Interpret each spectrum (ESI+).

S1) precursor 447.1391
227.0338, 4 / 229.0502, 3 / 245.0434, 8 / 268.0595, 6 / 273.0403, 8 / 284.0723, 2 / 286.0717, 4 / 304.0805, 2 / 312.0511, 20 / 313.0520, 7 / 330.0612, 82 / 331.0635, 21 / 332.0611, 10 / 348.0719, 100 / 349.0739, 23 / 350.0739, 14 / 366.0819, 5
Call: Not annotated. Eluted at 89 s.

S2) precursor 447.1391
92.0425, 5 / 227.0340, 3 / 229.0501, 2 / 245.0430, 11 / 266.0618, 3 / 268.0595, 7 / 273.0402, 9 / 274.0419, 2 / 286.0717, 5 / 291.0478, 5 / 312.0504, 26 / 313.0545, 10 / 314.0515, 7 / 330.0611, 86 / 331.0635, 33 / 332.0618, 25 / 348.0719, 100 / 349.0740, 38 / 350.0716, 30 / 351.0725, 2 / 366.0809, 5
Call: No confident match or formula. Eluted at 89 s.

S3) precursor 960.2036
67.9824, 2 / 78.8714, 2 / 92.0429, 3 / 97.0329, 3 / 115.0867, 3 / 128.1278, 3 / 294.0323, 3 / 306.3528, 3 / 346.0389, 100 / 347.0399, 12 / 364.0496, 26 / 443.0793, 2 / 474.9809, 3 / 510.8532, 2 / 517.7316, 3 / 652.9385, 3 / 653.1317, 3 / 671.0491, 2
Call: Not annotated. Eluted at 89 s.

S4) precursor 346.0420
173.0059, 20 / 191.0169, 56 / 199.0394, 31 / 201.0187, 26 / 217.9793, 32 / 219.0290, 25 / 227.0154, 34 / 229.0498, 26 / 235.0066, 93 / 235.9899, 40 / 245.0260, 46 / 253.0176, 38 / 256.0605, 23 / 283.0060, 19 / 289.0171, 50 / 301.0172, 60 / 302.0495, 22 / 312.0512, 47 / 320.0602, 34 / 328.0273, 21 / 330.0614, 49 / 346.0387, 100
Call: Unknown. Eluted at 89 s.

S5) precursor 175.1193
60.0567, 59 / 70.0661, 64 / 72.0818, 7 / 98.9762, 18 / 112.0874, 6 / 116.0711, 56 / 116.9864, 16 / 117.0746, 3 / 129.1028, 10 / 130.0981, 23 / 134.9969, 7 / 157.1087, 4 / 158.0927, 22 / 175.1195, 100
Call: Neutral formula C6H14N4O2 ([M+H]+); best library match Arginine, SMILES N=C(N)NCCCC(N)C(=O)O. Belongs to Carboxylic acids and derivatives. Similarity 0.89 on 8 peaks. Eluted at 89 s.
Annotated peaks: 175.1195 = precursor; 158.0927 = C6H12N3O2+ loss of NH3; 157.1087 = C6H13N4O+ loss of H2O; 130.0981 = C5H12N3O+ loss of CH3NO; 116.0711 = C5H10NO2+ from *CCCC(N)C(=O)O; 112.0874 = C5H10N3+ loss of CH5NO2; 72.0818 = C4H10N+; 70.0661 = C4H8N+

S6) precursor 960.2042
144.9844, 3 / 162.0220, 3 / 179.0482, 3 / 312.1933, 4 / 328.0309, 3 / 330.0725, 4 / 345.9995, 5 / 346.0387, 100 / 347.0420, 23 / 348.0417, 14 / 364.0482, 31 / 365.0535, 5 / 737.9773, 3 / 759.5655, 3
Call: No annotation. Eluted at 90 s.

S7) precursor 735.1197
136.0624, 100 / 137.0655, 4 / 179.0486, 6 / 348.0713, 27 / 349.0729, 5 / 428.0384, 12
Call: Unassigned. Eluted at 92 s.

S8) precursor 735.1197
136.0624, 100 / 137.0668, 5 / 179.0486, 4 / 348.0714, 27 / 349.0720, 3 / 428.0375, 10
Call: Unknown. Eluted at 92 s.

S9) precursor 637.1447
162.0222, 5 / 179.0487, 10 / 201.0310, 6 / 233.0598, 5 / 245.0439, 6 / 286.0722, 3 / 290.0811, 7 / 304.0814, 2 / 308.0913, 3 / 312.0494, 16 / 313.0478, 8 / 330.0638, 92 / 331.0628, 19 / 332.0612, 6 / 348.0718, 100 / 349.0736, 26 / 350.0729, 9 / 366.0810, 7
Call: Not annotated. Eluted at 93 s.

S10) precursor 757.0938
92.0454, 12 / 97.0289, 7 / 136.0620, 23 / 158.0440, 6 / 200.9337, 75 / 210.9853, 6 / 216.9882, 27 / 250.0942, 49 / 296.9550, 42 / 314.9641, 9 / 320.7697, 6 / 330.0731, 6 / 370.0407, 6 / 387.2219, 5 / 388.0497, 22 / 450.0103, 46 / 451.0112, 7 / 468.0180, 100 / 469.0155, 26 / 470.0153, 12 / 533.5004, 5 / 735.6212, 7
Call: Not annotated. Eluted at 93 s.

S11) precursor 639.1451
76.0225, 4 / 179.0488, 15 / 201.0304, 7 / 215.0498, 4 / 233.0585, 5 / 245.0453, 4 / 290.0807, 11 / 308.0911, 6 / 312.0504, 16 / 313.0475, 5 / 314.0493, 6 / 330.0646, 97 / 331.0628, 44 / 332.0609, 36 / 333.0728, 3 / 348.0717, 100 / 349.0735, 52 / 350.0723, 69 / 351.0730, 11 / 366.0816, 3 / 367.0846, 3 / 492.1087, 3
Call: Unknown. Eluted at 94 s.

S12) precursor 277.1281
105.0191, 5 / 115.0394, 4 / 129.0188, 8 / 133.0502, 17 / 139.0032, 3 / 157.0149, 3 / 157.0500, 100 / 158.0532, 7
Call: [M+H]+ of Triethyl citrate (C12H20O7); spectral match. CCOC(=O)CC(O)(CC(=O)OCC)C(=O)OCC No standard was run, so an isomer is possible. Compound class: Carboxylic acids and derivatives. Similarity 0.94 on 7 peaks. Eluted at 95 s.
Annotated peaks: 157.0500 = C7H9O4+; 133.0502 = C5H9O4+; 129.0188 = C5H5O4+; 115.0394 = C5H7O3+; 105.0191 = C3H5O4+

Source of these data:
Species: Homo sapiens
MS platform: Q Exactive
Material: cultured cells
Dataset: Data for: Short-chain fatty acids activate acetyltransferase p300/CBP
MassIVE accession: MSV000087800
